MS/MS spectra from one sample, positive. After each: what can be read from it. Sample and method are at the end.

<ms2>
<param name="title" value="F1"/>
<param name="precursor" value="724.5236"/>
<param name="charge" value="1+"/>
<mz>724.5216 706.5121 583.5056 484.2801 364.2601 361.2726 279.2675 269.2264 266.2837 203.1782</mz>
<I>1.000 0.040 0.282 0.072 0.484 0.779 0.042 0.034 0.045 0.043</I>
<ion>"precursor" "" "C39H67O3+ (C2H8NO4P lost)" "C25H43NO6P+" "C18H39NO4P+" "C23H37O3+" "C19H35O+" "C20H29+" "C18H36N+" "C15H23+"</ion>
</ms2>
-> [M+H]+ of PE O-36:5, C41H74NO7P; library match, given at the level the spectrum supports. (ether phosphatidylethanolamine). Elutes at 6.6 min.

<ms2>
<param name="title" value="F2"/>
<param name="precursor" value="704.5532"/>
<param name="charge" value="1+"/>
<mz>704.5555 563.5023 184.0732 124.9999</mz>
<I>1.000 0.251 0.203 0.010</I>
<ion>"precursor" "C36H67O4+ (C3H12NO3P lost)" "C5H15NO4P+" "C2H6O4P+"</ion>
</ms2>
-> Level 3: PC O-31:1 | C39H78NO7P | [M+H]+. Elutes at 6.5 min.

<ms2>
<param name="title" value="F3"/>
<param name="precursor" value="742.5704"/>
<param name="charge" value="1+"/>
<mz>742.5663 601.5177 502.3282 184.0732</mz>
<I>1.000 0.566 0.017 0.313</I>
<ion>"precursor" "C39H69O4+ (C3H12NO3P lost)" "" "C5H15NO4P+"</ion>
</ms2>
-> ether phosphatidylcholine; PC O-34:3; C42H80NO7P; [M+H]+. Elutes at 6.4 min.

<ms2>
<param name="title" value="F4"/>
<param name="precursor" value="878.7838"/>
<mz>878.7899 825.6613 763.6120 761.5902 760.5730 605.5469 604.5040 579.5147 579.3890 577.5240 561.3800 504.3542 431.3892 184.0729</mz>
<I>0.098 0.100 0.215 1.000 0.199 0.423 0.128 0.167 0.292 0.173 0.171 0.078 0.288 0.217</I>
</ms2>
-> No annotation. Elutes at 6.6 min.

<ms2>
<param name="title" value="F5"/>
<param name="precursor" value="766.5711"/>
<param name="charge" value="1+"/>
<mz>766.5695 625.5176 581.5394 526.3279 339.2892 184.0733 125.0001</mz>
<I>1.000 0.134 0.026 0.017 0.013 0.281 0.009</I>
<ion>"precursor" "" "" "C28H49NO6P+" "C21H39O3+" "C5H15NO4P+" ""</ion>
</ms2>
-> Lipid: PC O-36:5 (C44H80NO7P, [M+H]+). Elutes at 6.4 min.

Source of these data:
Run type: pooled QC
Method: positive ion mode
Data set: Metabolomics Workbench ST000675 - GNPS - Effects of rosiglitazone treatment on lipid composition
